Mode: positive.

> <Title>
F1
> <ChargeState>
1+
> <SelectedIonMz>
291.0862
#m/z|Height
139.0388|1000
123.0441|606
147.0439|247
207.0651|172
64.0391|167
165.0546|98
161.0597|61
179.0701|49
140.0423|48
[M+H]+ of epicatechin (C15H14O6); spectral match. OC1Cc2c(O)cc(O)cc2OC1c1ccc(O)c(O)c1 Ambiguous: 3`,4,4`,5,7-Pentahydroxyflavan (Oc1cc(O)c2c(c1)OC(c1ccc(O)c(O)c1)CC2O) fits too. Belongs to Flavonoids. It comes off at 1.3 min.
Peak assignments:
- 207.0651 C11H11O4+ (loss of C4H4O2)
- 179.0701 C10H11O3+ (loss of C5H4O3)
- 165.0546 C9H9O3+ (loss of C6H6O3)
- 161.0597 C10H9O2+ (loss of C5H6O4)
- 147.0439 C9H7O2+ (loss of C6H8O4)
- 139.0388 C7H7O3+ (loss of C8H8O3)
- 123.0441 C7H7O2+ (loss of C8H8O4)

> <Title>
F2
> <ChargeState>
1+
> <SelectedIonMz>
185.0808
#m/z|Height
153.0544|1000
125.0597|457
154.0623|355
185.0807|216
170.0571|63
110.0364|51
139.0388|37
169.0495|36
Putatively 3,4,5-Trimethoxyphenol (C9H12O4, [M+H]+): COc1cc(O)cc(OC)c1OC. Class: Benzenoids > Phenols. It comes off at 1.5 min.
Peak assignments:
- 185.0807 precursor
- 154.0623 C8H10O3+•
- 153.0544 C8H9O3+ (loss of CH4O)
- 139.0388 C7H7O3+ (loss of C2H6O)
- 125.0597 C7H9O2+ (loss of C2H4O2)

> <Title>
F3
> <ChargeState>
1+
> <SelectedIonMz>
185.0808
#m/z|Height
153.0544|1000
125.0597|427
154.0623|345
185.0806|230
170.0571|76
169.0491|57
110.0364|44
[M+H]+ of 3,4,5-Trimethoxyphenol (C9H12O4); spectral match. c1(OC)cc(O)cc(OC)c1OC. Belongs to Benzenoids > Phenols. It comes off at 1.5 min.
Peak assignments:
- 185.0806 precursor
- 154.0623 C8H10O3+•
- 153.0544 C8H9O3+ (loss of CH4O)
- 125.0597 C7H9O2+ (loss of C2H4O2)

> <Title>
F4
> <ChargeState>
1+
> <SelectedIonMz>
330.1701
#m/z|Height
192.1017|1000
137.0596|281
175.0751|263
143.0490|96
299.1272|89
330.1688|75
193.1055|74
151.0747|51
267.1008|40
Putatively Reticuline (C19H23NO4, [M+H]+): COc1ccc(CC2c3cc(O)c(OC)cc3CCN2C)cc1O. Belongs to Isoquinolines and derivatives. It comes off at 1.7 min.
Peak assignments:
- 330.1688 precursor
- 299.1272 C18H19O4+ (loss of CH5N)
- 267.1008 C17H15O3+ (loss of C2H9NO)
- 192.1017 C11H14NO2+ (loss of C8H10O2)
- 175.0751 C11H11O2+ (loss of C8H13NO2)
- 151.0747 C9H11O2+ (loss of C10H13NO2)
- 143.0490 C10H7O+ (loss of C9H17NO3)
- 137.0596 C8H9O2+ (loss of C11H15NO2)

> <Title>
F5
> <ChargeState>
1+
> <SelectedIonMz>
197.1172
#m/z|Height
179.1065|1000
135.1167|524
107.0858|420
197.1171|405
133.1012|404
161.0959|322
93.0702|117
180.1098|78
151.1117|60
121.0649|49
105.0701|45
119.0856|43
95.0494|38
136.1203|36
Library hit: Loliolide; C11H16O3; [M+H]+; CC1(C)CC(O)CC2(C)OC(=O)C=C12. Belongs to Benzofurans. It comes off at 2.1 min.
Peak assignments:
- 197.1171 precursor
- 179.1065 C11H15O2+ (loss of H2O)
- 161.0959 C11H13O+ (loss of 2 H2O)
- 151.1117 C10H15O+ (loss of CH2O2)
- 121.0649 C8H9O+ (loss of C3H8O2)
- 119.0856 C9H11+ (loss of C2H6O3)
- 107.0858 C8H11+ (loss of C3H6O3)
- 105.0701 C8H9+ (loss of C3H8O3)
- 95.0494 C6H7O+ (loss of C5H10O2)
- 93.0702 C7H9+ (loss of C4H8O3)

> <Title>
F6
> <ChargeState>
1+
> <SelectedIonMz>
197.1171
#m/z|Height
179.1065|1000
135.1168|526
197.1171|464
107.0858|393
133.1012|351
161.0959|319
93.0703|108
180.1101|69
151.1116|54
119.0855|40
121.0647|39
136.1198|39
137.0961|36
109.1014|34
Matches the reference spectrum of Loliolide. Formula C11H16O3, ion [M+H]+, structure CC1(C)CC(O)CC2(C)OC(=O)C=C12. Class: Organoheterocyclic compounds > Benzofurans. It comes off at 2.3 min.
Peak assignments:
- 197.1171 precursor
- 179.1065 C11H15O2+ (loss of H2O)
- 161.0959 C11H13O+ (loss of 2 H2O)
- 151.1116 C10H15O+ (loss of CH2O2)
- 137.0961 C9H13O+ (loss of C2H4O2)
- 121.0647 C8H9O+ (loss of C3H8O2)
- 119.0855 C9H11+ (loss of C2H6O3)
- 109.1014 C8H13+ (loss of C3H4O3)
- 107.0858 C8H11+ (loss of C3H6O3)
- 93.0703 C7H9+ (loss of C4H8O3)

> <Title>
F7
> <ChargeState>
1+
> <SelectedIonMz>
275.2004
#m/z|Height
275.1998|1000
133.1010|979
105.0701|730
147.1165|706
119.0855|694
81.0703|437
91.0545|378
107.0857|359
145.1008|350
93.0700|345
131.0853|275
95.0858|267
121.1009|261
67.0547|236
FA 18:4;O, C18H28O3, [M+H-H2O]+ (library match). Class: fatty acid. It comes off at 3.3 min.
Peak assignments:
- 275.1998 precursor
- 145.1008 C11H13+ (loss of C7H14O2)
- 131.0853 C10H11+ (loss of C8H16O2)
- 119.0855 C9H11+ (loss of C9H16O2)
- 107.0857 C8H11+ (loss of C10H16O2)
- 105.0701 C8H9+ (loss of C10H18O2)
- 95.0858 C7H11+ (loss of C11H16O2)
- 93.0700 C7H9+ (loss of C11H18O2)
- 91.0545 C7H7+ (loss of C11H20O2)
- 81.0703 C6H9+ (loss of C12H18O2)
- 67.0547 C5H7+

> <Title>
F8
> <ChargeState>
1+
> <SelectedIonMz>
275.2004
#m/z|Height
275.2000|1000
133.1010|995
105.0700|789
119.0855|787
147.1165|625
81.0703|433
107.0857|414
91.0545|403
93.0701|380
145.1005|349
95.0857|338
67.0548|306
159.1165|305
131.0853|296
C18H28O3, seen as [M+H-H2O]+: FA 18:4;O. (fatty acid). It comes off at 3.4 min.
Peak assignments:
- 275.2000 precursor
- 159.1165 C12H15+ (loss of C6H12O2)
- 145.1005 C11H13+ (loss of C7H14O2)
- 131.0853 C10H11+ (loss of C8H16O2)
- 119.0855 C9H11+ (loss of C9H16O2)
- 107.0857 C8H11+ (loss of C10H16O2)
- 105.0700 C8H9+ (loss of C10H18O2)
- 95.0857 C7H11+ (loss of C11H16O2)
- 93.0701 C7H9+ (loss of C11H18O2)
- 91.0545 C7H7+ (loss of C11H20O2)
- 81.0703 C6H9+ (loss of C12H18O2)
- 67.0548 C5H7+

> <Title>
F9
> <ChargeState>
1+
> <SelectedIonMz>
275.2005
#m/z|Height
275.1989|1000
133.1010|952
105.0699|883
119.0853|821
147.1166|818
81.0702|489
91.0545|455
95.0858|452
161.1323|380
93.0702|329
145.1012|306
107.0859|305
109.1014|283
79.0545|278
FA 18:4;O, C18H28O3, [M+H-H2O]+ (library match). Belongs to fatty acid. It comes off at 3.5 min.
Peak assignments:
- 275.1989 precursor
- 161.1323 C12H17+ (loss of C6H10O2)
- 145.1012 C11H13+ (loss of C7H14O2)
- 119.0853 C9H11+ (loss of C9H16O2)
- 109.1014 C8H13+ (loss of C10H14O2)
- 107.0859 C8H11+ (loss of C10H16O2)
- 105.0699 C8H9+ (loss of C10H18O2)
- 95.0858 C7H11+ (loss of C11H16O2)
- 93.0702 C7H9+ (loss of C11H18O2)
- 91.0545 C7H7+ (loss of C11H20O2)
- 81.0702 C6H9+ (loss of C12H18O2)
- 79.0545 C6H7+ (loss of C12H20O2)

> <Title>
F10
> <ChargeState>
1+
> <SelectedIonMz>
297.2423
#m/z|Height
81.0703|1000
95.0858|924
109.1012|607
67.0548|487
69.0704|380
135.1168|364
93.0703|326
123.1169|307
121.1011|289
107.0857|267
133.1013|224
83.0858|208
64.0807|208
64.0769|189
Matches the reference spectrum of FA 18:2;O: C18H32O3, ion [M+H]+. (fatty acid). It comes off at 3.5 min.
Peak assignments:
- 109.1012 C8H13+ (loss of C10H20O3)
- 107.0857 C8H11+ (loss of C10H22O3)
- 95.0858 C7H11+
- 93.0703 C7H9+
- 83.0858 C6H11+
- 81.0703 C6H9+
- 69.0704 C5H9+
- 67.0548 C5H7+

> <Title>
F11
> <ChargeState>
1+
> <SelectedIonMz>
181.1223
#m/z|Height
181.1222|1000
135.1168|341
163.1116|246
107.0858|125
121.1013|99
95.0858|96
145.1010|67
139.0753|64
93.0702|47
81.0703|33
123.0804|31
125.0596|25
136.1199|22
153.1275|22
Neutral formula C11H16O2 ([M+H]+); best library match Dihydroactinidiolide, SMILES CC1(C)CCCC2(C)OC(=O)C=C12. Class: Benzofurans. It comes off at 3.7 min.
Peak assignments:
- 181.1222 precursor
- 163.1116 C11H15O+ (loss of H2O)
- 153.1275 C10H17O+ (loss of CO)
- 145.1010 C11H13+ (loss of 2 H2O)
- 139.0753 C8H11O2+ (loss of C3H6)
- 125.0596 C7H9O2+ (loss of C4H8)
- 123.0804 C8H11O+ (loss of C3H6O)
- 107.0858 C8H11+ (loss of C3H6O2)
- 95.0858 C7H11+ (loss of C4H6O2)
- 93.0702 C7H9+ (loss of C4H8O2)
- 81.0703 C6H9+ (loss of C5H8O2)

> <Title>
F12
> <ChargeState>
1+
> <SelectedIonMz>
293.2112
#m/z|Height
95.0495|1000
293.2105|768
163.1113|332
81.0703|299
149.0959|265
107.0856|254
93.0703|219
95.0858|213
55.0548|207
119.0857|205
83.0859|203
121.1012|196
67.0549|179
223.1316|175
FA 18:3;O2, C18H30O4, [M+H-H2O]+ (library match). Belongs to fatty acid. It comes off at 3.9 min.
Peak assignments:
- 293.2105 precursor
- 163.1113 C11H15O+ (loss of C7H14O2)
- 149.0959 C10H13O+ (loss of C8H16O2)
- 119.0857 C9H11+ (loss of C9H18O3)
- 107.0856 C8H11+ (loss of C10H18O3)
- 95.0858 C7H11+ (loss of C11H18O3)
- 95.0495 C6H7O+ (loss of C12H22O2)
- 93.0703 C7H9+
- 83.0859 C6H11+
- 81.0703 C6H9+
- 67.0549 C5H7+
- 55.0548 C4H7+

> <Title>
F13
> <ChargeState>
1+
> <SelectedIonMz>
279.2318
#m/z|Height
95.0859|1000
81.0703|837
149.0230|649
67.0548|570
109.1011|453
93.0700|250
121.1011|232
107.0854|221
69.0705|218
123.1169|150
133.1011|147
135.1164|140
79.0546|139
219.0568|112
FA 18:2;O, C18H32O3, [M+H-H2O]+ (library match). Compound class: fatty acid. It comes off at 4.1 min.
Peak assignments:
- 109.1011 C8H13+ (loss of C10H18O2)
- 107.0854 C8H11+ (loss of C10H20O2)
- 95.0859 C7H11+ (loss of C11H20O2)
- 93.0700 C7H9+ (loss of C11H22O2)
- 81.0703 C6H9+ (loss of C12H22O2)
- 79.0546 C6H7+
- 69.0705 C5H9+
- 67.0548 C5H7+

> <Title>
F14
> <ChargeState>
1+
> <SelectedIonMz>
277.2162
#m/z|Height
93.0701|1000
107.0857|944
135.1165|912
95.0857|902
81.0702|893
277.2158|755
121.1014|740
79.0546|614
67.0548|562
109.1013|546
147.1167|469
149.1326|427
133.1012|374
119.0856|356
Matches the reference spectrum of FA 18:3;O: C18H30O3, ion [M+H-H2O]+. Class: fatty acid. It comes off at 4.1 min.
Peak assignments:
- 277.2158 precursor
- 149.1326 C11H17+ (loss of C7H12O2)
- 119.0856 C9H11+ (loss of C9H18O2)
- 109.1013 C8H13+ (loss of C10H16O2)
- 107.0857 C8H11+ (loss of C10H18O2)
- 95.0857 C7H11+ (loss of C11H18O2)
- 93.0701 C7H9+ (loss of C11H20O2)
- 81.0702 C6H9+ (loss of C12H20O2)
- 79.0546 C6H7+ (loss of C12H22O2)
- 67.0548 C5H7+

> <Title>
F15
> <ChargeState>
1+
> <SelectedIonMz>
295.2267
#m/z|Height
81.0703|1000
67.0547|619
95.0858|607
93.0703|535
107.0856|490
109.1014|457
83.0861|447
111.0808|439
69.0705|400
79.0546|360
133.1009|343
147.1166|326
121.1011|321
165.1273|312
C18H30O3, seen as [M+H]+: FA 18:3;O. Belongs to fatty acid. It comes off at 4.2 min.
Peak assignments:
- 165.1273 C11H17O+ (loss of C7H14O2)
- 109.1014 C8H13+ (loss of C10H18O3)
- 107.0856 C8H11+ (loss of C10H20O3)
- 95.0858 C7H11+
- 93.0703 C7H9+
- 83.0861 C6H11+
- 81.0703 C6H9+
- 79.0546 C6H7+
- 69.0705 C5H9+
- 67.0547 C5H7+

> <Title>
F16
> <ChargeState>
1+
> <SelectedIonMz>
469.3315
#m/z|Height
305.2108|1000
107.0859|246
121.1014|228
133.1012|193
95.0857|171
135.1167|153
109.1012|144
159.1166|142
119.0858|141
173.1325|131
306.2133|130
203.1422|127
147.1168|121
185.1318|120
Best formula C30H44O4 as [M+H]+; not identified further. It comes off at 4.3 min.
Peak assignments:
- 305.2108 C19H29O3+ (loss of C11H16O)
- 185.1318 C14H17+
- 173.1325 C13H17+
- 159.1166 C12H15+
- 119.0858 C9H11+
- 109.1012 C8H13+
- 107.0859 C8H11+
- 95.0857 C7H11+

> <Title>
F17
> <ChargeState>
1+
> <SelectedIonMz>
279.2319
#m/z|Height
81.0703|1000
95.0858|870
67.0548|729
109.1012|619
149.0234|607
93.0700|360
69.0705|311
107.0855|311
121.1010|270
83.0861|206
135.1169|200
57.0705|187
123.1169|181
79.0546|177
FA 18:2;O, C18H32O3, [M+H-H2O]+ (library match). Belongs to fatty acid. It comes off at 4.3 min.
Peak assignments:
- 109.1012 C8H13+ (loss of C10H18O2)
- 107.0855 C8H11+ (loss of C10H20O2)
- 95.0858 C7H11+ (loss of C11H20O2)
- 93.0700 C7H9+ (loss of C11H22O2)
- 83.0861 C6H11+ (loss of C12H20O2)
- 81.0703 C6H9+ (loss of C12H22O2)
- 79.0546 C6H7+
- 69.0705 C5H9+
- 67.0548 C5H7+
- 57.0705 C4H9+

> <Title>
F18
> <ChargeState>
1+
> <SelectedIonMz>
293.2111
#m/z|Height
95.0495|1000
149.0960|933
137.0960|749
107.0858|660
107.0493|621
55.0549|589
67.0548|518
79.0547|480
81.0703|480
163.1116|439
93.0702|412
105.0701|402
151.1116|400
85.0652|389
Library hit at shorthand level: FA 18:3;O2 | C18H30O4 | [M+H-H2O]+. (fatty acid). It comes off at 4.4 min.
Peak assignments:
- 163.1116 C11H15O+ (loss of C7H14O2)
- 149.0960 C10H13O+ (loss of C8H16O2)
- 137.0960 C9H13O+ (loss of C9H16O2)
- 107.0858 C8H11+ (loss of C10H18O3)
- 107.0493 C7H7O+ (loss of C11H22O2)
- 105.0701 C8H9+ (loss of C10H20O3)
- 95.0495 C6H7O+ (loss of C12H22O2)
- 93.0702 C7H9+
- 81.0703 C6H9+
- 79.0547 C6H7+
- 67.0548 C5H7+
- 55.0549 C4H7+

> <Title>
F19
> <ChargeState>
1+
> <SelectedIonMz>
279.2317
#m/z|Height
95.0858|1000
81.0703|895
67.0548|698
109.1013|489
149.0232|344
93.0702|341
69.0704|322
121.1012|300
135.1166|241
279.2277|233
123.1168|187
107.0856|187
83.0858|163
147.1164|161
Lipid FA 18:2;O (C18H32O3, [M+H-H2O]+), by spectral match. (fatty acid). It comes off at 4.4 min.
Peak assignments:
- 109.1013 C8H13+ (loss of C10H18O2)
- 107.0856 C8H11+ (loss of C10H20O2)
- 95.0858 C7H11+ (loss of C11H20O2)
- 93.0702 C7H9+ (loss of C11H22O2)
- 83.0858 C6H11+ (loss of C12H20O2)
- 81.0703 C6H9+ (loss of C12H22O2)
- 69.0704 C5H9+
- 67.0548 C5H7+

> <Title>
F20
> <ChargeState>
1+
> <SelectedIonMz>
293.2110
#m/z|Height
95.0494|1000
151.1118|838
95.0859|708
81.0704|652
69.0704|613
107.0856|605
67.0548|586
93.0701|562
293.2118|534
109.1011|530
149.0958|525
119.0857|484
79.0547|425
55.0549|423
FA 18:3;O2, C18H30O4, [M+H-H2O]+ (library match). Compound class: fatty acid. It comes off at 4.5 min.
Peak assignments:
- 293.2118 precursor
- 151.1118 C10H15O+ (loss of C8H14O2)
- 149.0958 C10H13O+ (loss of C8H16O2)
- 119.0857 C9H11+ (loss of C9H18O3)
- 109.1011 C8H13+ (loss of C10H16O3)
- 107.0856 C8H11+ (loss of C10H18O3)
- 95.0859 C7H11+ (loss of C11H18O3)
- 95.0494 C6H7O+ (loss of C12H22O2)
- 93.0701 C7H9+
- 81.0704 C6H9+
- 79.0547 C6H7+
- 69.0704 C5H9+
- 67.0548 C5H7+
- 55.0549 C4H7+

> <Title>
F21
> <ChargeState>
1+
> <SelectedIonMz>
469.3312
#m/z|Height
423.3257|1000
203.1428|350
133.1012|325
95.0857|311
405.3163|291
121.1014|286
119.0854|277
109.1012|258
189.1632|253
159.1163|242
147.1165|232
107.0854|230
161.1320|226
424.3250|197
Level 3: C30H44O4 | [M+H]+ | CC1(C(=O)O)CCC2(C)CCC3(C)C(=C2C1)CC(=O)C1C2(C)CCC(=O)C(C)(C)C2CCC13C or isomer. It comes off at 4.5 min.
Peak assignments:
- 423.3257 C29H43O2+ (loss of CH2O2)
- 189.1632 C14H21+
- 161.1320 C12H17+
- 159.1163 C12H15+
- 119.0854 C9H11+
- 109.1012 C8H13+
- 107.0854 C8H11+
- 95.0857 C7H11+

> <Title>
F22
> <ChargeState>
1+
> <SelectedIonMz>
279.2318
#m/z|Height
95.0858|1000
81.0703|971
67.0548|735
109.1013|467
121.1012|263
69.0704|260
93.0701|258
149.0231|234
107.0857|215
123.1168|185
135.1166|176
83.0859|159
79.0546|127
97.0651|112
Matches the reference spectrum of FA 18:2;O: C18H32O3, ion [M+H-H2O]+. The places of the oxygens and of any double bond are not determined. Belongs to fatty acid. It comes off at 4.5 min.
Peak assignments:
- 109.1013 C8H13+ (loss of C10H18O2)
- 107.0857 C8H11+ (loss of C10H20O2)
- 97.0651 C6H9O+ (loss of C12H22O)
- 95.0858 C7H11+ (loss of C11H20O2)
- 93.0701 C7H9+ (loss of C11H22O2)
- 83.0859 C6H11+ (loss of C12H20O2)
- 81.0703 C6H9+ (loss of C12H22O2)
- 79.0546 C6H7+
- 69.0704 C5H9+
- 67.0548 C5H7+

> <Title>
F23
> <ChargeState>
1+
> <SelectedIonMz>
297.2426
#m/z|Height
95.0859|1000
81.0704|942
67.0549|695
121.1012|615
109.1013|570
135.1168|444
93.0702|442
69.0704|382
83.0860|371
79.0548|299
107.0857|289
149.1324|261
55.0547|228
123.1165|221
FA 18:2;O, C18H32O3, [M+H]+ (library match). Class: fatty acid. It comes off at 4.6 min.
Peak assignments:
- 149.1324 C11H17+ (loss of C7H16O3)
- 109.1013 C8H13+ (loss of C10H20O3)
- 107.0857 C8H11+ (loss of C10H22O3)
- 95.0859 C7H11+
- 93.0702 C7H9+
- 83.0860 C6H11+
- 81.0704 C6H9+
- 79.0548 C6H7+
- 69.0704 C5H9+
- 67.0549 C5H7+
- 55.0547 C4H7+

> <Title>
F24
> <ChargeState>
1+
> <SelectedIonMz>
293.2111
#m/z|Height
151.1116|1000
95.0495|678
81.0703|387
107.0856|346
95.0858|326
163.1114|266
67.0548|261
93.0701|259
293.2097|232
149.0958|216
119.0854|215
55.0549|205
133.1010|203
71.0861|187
Formula only (level 4): ion C18H29O3+; adduct uncertain. It comes off at 4.6 min.
Peak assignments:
- 293.2097 precursor
- 163.1114 C11H15O+ (loss of C7H14O2)
- 151.1116 C10H15O+ (loss of C8H14O2)
- 149.0958 C10H13O+ (loss of C8H16O2)
- 119.0854 C9H11+ (loss of C9H18O3)
- 107.0856 C8H11+ (loss of C10H18O3)
- 95.0858 C7H11+ (loss of C11H18O3)
- 95.0495 C6H7O+ (loss of C12H22O2)
- 93.0701 C7H9+
- 81.0703 C6H9+
- 71.0861 C5H11+
- 67.0548 C5H7+
- 55.0549 C4H7+

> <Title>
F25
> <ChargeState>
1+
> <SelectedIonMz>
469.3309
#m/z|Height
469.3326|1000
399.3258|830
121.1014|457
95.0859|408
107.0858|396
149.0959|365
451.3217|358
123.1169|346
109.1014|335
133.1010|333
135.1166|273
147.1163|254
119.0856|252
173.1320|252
Formula only (level 4): C30H44O4, [M+H]+. It comes off at 4.6 min.
Peak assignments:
- 469.3326 precursor
- 451.3217 C30H43O3+ (loss of H2O)
- 399.3258 C27H43O2+ (loss of C3H2O2)
- 173.1320 C13H17+
- 149.0959 C10H13O+
- 119.0856 C9H11+
- 109.1014 C8H13+
- 107.0858 C8H11+
- 95.0859 C7H11+

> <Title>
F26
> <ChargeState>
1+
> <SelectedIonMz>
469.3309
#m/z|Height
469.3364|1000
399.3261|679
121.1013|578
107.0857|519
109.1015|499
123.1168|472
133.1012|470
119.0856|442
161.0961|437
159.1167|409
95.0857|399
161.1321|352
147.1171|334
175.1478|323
Best formula C30H44O4 as [M+H]+; not identified further. It comes off at 4.7 min.
Peak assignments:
- 469.3364 precursor
- 399.3261 C27H43O2+ (loss of C3H2O2)
- 175.1478 C13H19+
- 161.1321 C12H17+
- 161.0961 C11H13O+
- 159.1167 C12H15+
- 119.0856 C9H11+
- 109.1015 C8H13+
- 107.0857 C8H11+
- 95.0857 C7H11+

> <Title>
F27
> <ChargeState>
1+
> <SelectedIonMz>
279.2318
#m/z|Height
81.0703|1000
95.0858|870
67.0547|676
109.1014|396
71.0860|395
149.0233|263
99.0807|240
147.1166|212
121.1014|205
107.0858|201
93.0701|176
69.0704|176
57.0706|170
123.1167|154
C18H32O3, seen as [M+H-H2O]+: FA 18:2;O. Compound class: fatty acid. It comes off at 4.7 min.
Peak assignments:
- 109.1014 C8H13+ (loss of C10H18O2)
- 107.0858 C8H11+ (loss of C10H20O2)
- 99.0807 C6H11O+ (loss of C12H20O)
- 95.0858 C7H11+ (loss of C11H20O2)
- 93.0701 C7H9+ (loss of C11H22O2)
- 81.0703 C6H9+ (loss of C12H22O2)
- 71.0860 C5H11+
- 69.0704 C5H9+
- 67.0547 C5H7+
- 57.0706 C4H9+

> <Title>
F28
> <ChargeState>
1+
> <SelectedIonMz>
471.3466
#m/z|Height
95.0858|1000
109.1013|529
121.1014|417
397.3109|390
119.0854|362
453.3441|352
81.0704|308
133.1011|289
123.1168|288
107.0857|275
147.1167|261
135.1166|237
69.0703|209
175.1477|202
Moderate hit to enoxolone, CC1(C(=O)O)CCC2(C)CCC3(C)C(=CC(=O)C4C5(C)CCC(O)C(C)(C)C5CCC43C)C2C1; C30H46O4 as [M+H]+. The formula is firmer than the structure. The isomer CC1(C(=O)O)CCC2(C)CCC3(C)C(=C2C1)CC(=O)C1C2(C)CCC(O)C(C)(C)C2CCC13C fits about as well. Class: Lipids and lipid-like molecules > Prenol lipids. It comes off at 4.7 min.
Peak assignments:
- 175.1477 C13H19+
- 119.0854 C9H11+
- 109.1013 C8H13+
- 107.0857 C8H11+
- 95.0858 C7H11+
- 81.0704 C6H9+
- 69.0703 C5H9+

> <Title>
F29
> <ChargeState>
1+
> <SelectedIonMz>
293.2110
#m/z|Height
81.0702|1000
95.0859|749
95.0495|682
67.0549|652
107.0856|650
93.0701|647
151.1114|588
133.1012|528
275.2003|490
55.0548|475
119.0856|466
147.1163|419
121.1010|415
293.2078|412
FA 18:3;O2, C18H30O4, [M+H-H2O]+ (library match). The places of the oxygens and of any double bond are not determined. Compound class: fatty acid. It comes off at 4.7 min.
Peak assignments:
- 275.2003 C18H27O2+ (loss of H2O)
- 151.1114 C10H15O+ (loss of C8H14O2)
- 119.0856 C9H11+ (loss of C9H18O3)
- 107.0856 C8H11+ (loss of C10H18O3)
- 95.0859 C7H11+ (loss of C11H18O3)
- 95.0495 C6H7O+ (loss of C12H22O2)
- 93.0701 C7H9+
- 81.0702 C6H9+
- 67.0549 C5H7+
- 55.0548 C4H7+

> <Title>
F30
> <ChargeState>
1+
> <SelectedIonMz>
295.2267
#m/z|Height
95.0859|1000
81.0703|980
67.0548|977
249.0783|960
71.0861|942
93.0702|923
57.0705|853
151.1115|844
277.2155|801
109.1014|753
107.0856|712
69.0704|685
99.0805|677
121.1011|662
Tentative: FA 18:3;O (C18H30O3, [M+H]+). Belongs to fatty acid. It comes off at 4.8 min.
Peak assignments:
- 277.2155 C18H29O2+ (loss of H2O)
- 151.1115 C10H15O+ (loss of C8H16O2)
- 109.1014 C8H13+ (loss of C10H18O3)
- 107.0856 C8H11+ (loss of C10H20O3)
- 99.0805 C6H11O+ (loss of C12H20O2)
- 95.0859 C7H11+
- 93.0702 C7H9+
- 81.0703 C6H9+
- 71.0861 C5H11+
- 69.0704 C5H9+
- 67.0548 C5H7+
- 57.0705 C4H9+

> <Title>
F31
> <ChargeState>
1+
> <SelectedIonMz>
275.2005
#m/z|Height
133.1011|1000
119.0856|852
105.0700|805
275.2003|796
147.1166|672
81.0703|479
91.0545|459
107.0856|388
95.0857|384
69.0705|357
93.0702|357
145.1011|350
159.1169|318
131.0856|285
[M+H-H2O]+ of FA 18:4;O, C18H28O3; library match, given at the level the spectrum supports. Class: fatty acid. It comes off at 4.8 min.
Peak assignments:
- 275.2003 precursor
- 159.1169 C12H15+ (loss of C6H12O2)
- 145.1011 C11H13+ (loss of C7H14O2)
- 131.0856 C10H11+ (loss of C8H16O2)
- 119.0856 C9H11+ (loss of C9H16O2)
- 107.0856 C8H11+ (loss of C10H16O2)
- 105.0700 C8H9+ (loss of C10H18O2)
- 95.0857 C7H11+ (loss of C11H16O2)
- 93.0702 C7H9+ (loss of C11H18O2)
- 91.0545 C7H7+ (loss of C11H20O2)
- 81.0703 C6H9+ (loss of C12H18O2)
- 69.0705 C5H9+

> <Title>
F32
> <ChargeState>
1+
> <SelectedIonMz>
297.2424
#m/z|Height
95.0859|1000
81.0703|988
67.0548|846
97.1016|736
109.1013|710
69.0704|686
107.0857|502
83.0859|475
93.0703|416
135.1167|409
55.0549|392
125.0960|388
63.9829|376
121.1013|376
FA 18:2;O, C18H32O3, [M+H]+ (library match). (fatty acid). It comes off at 4.9 min.
Peak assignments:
- 125.0960 C8H13O+ (loss of C10H20O2)
- 109.1013 C8H13+ (loss of C10H20O3)
- 107.0857 C8H11+ (loss of C10H22O3)
- 97.1016 C7H13+
- 95.0859 C7H11+
- 93.0703 C7H9+
- 83.0859 C6H11+
- 81.0703 C6H9+
- 69.0704 C5H9+
- 67.0548 C5H7+
- 55.0549 C4H7+

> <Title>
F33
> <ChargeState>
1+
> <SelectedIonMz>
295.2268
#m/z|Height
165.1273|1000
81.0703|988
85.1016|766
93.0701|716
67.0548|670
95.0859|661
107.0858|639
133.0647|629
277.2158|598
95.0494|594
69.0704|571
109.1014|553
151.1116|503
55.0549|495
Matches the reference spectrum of FA 18:3;O: C18H30O3, ion [M+H]+. Only the carbons, unsaturation and extra oxygens of the chain are known. Belongs to fatty acid. It comes off at 4.9 min.
Peak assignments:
- 277.2158 C18H29O2+ (loss of H2O)
- 165.1273 C11H17O+ (loss of C7H14O2)
- 151.1116 C10H15O+ (loss of C8H16O2)
- 109.1014 C8H13+ (loss of C10H18O3)
- 107.0858 C8H11+ (loss of C10H20O3)
- 95.0859 C7H11+
- 95.0494 C6H7O+
- 93.0701 C7H9+
- 85.1016 C6H13+
- 81.0703 C6H9+
- 69.0704 C5H9+
- 67.0548 C5H7+
- 55.0549 C4H7+

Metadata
Sample origin: Euphorbiaceae
Mass spectrometer: Q-Exactive Plus
Preparation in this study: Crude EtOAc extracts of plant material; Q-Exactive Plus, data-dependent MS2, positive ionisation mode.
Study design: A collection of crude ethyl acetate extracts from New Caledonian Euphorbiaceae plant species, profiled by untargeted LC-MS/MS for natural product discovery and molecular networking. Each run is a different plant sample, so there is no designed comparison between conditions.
Setting: New Caledonia
Extract: ethyl acetate
Material: plant crude extract
Method: Q-Exactive Plus, ddMS2, positive mode
Study: New Caledonian Euphorbiaceae part1
Repository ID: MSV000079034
